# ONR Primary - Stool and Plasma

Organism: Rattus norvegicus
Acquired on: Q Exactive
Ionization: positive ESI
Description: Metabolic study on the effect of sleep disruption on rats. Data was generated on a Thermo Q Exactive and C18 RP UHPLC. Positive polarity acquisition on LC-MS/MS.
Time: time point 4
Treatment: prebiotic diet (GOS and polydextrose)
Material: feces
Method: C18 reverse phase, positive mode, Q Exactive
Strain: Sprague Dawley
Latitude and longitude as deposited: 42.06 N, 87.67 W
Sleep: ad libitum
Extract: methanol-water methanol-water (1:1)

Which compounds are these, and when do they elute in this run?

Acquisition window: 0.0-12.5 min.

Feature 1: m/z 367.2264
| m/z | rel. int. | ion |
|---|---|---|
| 95.0856 | 10 | C7H11+ |
| 107.0858 | 10 | C8H11+ |
| 121.1010 | 11 | C9H13+ |
| 171.0803 | 16 | C12H11O+ |
| 173.0958 | 100 | C12H13O+ |
| 199.1115 | 19 | C14H15O+ |
| 211.1115 | 10 | C15H15O+ |
| 225.1270 | 15 | C16H17O+ |
| 349.2169 | 13 | C24H29O2+ |
| 367.2256 | 42 | C24H31O3+ precursor |
What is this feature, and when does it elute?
Composition C24H31O3+; not identified further. Class: Steroids and steroid derivatives. Observed at 5.90 min.

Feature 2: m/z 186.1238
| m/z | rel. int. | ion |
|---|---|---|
| 72.0814 | 98 | C4H10N+ |
| 84.0813 | 26 | C5H10N+ |
| 86.0969 | 63 | C5H12N+ |
| 112.0759 | 64 | C6H10NO+ |
| 126.0915 | 40 | C7H12NO+ |
| 127.0867 | 39 | C6H11N2O+ |
| 138.0549 | 23 |  |
| 141.1022 | 42 | C7H13N2O+ |
| 154.0976 | 25 | C7H12N3O+ |
| 186.1239 | 100 | C8H16N3O2+ precursor |
What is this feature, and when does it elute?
Best ion formula, uncertain: C8H16N3O2+. Observed at 0.52 min.

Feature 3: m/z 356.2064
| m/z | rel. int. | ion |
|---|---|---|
| 81.0704 | 6 | C6H9+ |
| 82.0657 | 6 | C5H8N+ |
| 95.0858 | 4 | C7H11+ |
| 191.1429 | 11 | C13H19O+ |
| 220.1695 | 21 | C14H22NO+ |
| 226.1803 | 16 | C13H24NO2+ |
| 238.1798 | 100 | C14H24NO2+ |
| 239.1841 | 9 |  |
| 290.1744 | 5 | C17H24NO3+ |
| 308.1859 | 15 | C17H26NO4+ |
What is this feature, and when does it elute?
Best ion formula, uncertain: C18H30NO6+. Observed at 3.63 min.

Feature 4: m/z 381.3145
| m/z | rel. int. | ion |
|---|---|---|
| 81.0706 | 20 | C6H9+ |
| 95.0858 | 20 | C7H11+ |
| 107.0858 | 18 | C8H11+ |
| 109.1013 | 19 | C8H13+ |
| 145.1012 | 20 | C11H13+ |
| 147.1167 | 15 | C11H15+ |
| 159.1167 | 23 | C12H15+ |
| 185.1328 | 13 | C14H17+ |
| 363.3029 | 14 |  |
| 381.3163 | 100 | C27H41O+ precursor |
Annotation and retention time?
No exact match. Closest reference: 24-oxocholesterol (LMST01010133), CC(C)C(=O)CCC(C)C1CCC2C3CC=C4CC(O)CCC4(C)C3CCC12C ([M+H-H2O]+ 383.3308), shifted by -2.0157 (-H2). Ion formula C27H41O+. The formula is firmer than the structure. Observed at 5.08 min.

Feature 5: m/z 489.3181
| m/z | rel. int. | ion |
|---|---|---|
| 69.0703 | 2 | C5H9+ |
| 80.9482 | 6 |  |
| 81.0703 | 3 | C6H9+ |
| 109.1014 | 2 | C8H13+ |
| 119.0852 | 2 | C9H11+ |
| 159.1167 | 2 | C12H15+ |
| 453.2995 | 3 |  |
| 471.3076 | 17 | C27H44NaO5+ |
| 472.3099 | 3 |  |
| 489.3177 | 100 | C27H46NaO6+ precursor |
Which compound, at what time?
Composition C27H46NaO6+; not identified further. Observed at 4.39 min.

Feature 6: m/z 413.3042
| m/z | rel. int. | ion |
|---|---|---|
| 81.0703 | 20 | C6H9+ |
| 95.0858 | 23 | C7H11+ |
| 107.0856 | 18 | C8H11+ |
| 109.1014 | 18 | C8H13+ |
| 145.1012 | 17 | C11H13+ |
| 147.1167 | 23 | C11H15+ |
| 159.1167 | 24 | C12H15+ |
| 161.1318 | 18 | C12H17+ |
| 255.2097 | 17 |  |
| 413.3059 | 100 | C27H41O3+ precursor |
Identity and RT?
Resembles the [M+H]+ spectrum of Dehydroeburicoic acid (C=C(CCC(C(=O)O)C1CCC2(C)C3=CCC4C(C)(CCC(O)C4(C)C)C3=CCC12C)C(C)C, m/z 469.3676); the precursor differs by -C4H8. Ion C27H41O3+, neutral C27H40O3. The link is tentative. Observed at 4.67 min.

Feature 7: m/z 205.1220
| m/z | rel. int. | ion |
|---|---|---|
| 107.0859 | 8 | C8H11+ |
| 113.9640 | 12 |  |
| 131.9742 | 11 |  |
| 135.0805 | 13 | C9H11O+ |
| 145.1013 | 16 | C11H13+ |
| 159.1166 | 14 | C12H15+ |
| 187.1116 | 9 | C13H15O+ |
| 187.1473 | 8 |  |
| 190.0985 | 10 | C12H14O2+• |
| 205.1223 | 100 | C13H17O2+ precursor |
Identity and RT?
Composition C13H17O2+; not identified further. Observed at 4.72 min.

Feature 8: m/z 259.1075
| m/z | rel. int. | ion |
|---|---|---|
| 84.0812 | 38 | C5H10N+ |
| 86.0970 | 39 |  |
| 91.0548 | 30 | C7H7+ |
| 146.0600 | 100 | C9H8NO+ |
| 151.0503 | 33 | C7H7N2O2+ |
| 168.0529 | 52 | C7H8N2O3+• |
| 170.0963 | 43 | C12H12N+ |
| 185.1068 | 33 | C12H13N2+ |
| 241.0967 | 40 | C14H13N2O2+ |
| 259.1072 | 70 | C14H15N2O3+ precursor |
What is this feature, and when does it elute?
Likely formula C14H14N2O3 ([M+H]+, ion C14H15N2O3+). Observed at 2.41 min.

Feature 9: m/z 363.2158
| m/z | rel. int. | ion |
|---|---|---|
| 107.0858 | 19 | C8H11+ |
| 133.1013 | 23 | C10H13+ |
| 149.0964 | 19 | C10H13O+ |
| 159.1169 | 19 | C12H15+ |
| 281.1901 | 42 | C20H25O+ |
| 299.2003 | 100 | C20H27O2+ |
| 317.2108 | 51 | C20H29O3+ |
| 327.1969 | 22 | C21H27O3+ |
| 345.2068 | 20 | C21H29O4+ |
| 363.2170 | 27 | C21H31O5+ precursor |
Annotation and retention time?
Likely formula C21H30O5 ([M+H]+, ion C21H31O5+). Observed at 3.42 min.

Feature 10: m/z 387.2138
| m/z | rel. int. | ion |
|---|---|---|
| 95.0859 | 29 | C7H11+ |
| 145.1012 | 40 | C11H13+ |
| 147.1165 | 35 | C11H15+ |
| 149.0956 | 62 | C10H13O+ |
| 159.1167 | 49 | C12H15+ |
| 163.1114 | 30 | C11H15O+ |
| 191.1061 | 36 | C12H15O2+ |
| 369.2030 | 100 | C21H30NaO4+ |
| 369.2792 | 79 |  |
| 387.2131 | 44 | C21H32NaO5+ precursor |
Annotation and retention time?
Likely formula C21H32O5 ([M+Na]+, ion C21H32NaO5+). Observed at 5.29 min.
Possible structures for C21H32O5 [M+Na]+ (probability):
Tetrahydrocortisone, CC12CCC(O)CC1CCC1C2C(=O)CC2(C)C1CCC2(O)C(=O)CO (38%)
Tetrahydroaldosterone, CC12CCC(O)CC1CCC1C2C2CC3(C(O)O2)C(C(=O)CO)CCC13 (10%)
Insignin A, CC(=O)C1COC(O)C2(O)C3CC=C4CC(O)CCC4(C)C3CCC12C (4%)
not listed (48%)

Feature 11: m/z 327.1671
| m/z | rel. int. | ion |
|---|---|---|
| 81.0706 | 8 | C6H9+ |
| 121.1009 | 6 | C9H13+ |
| 133.1014 | 5 | C10H13+ |
| 148.0732 | 33 | C7H11NNaO+ |
| 159.1167 | 6 | C12H15+ |
| 185.1326 | 5 | C14H17+ |
| 202.0837 | 100 | C10H13NNaO2+ |
| 253.1955 | 11 |  |
| 309.2209 | 5 |  |
| 327.1698 | 14 | C17H24N2NaO3+ precursor |
Identity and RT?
Composition C17H24N2NaO3+; not identified further. This ion alone may not settle the call. Observed at 3.69 min.
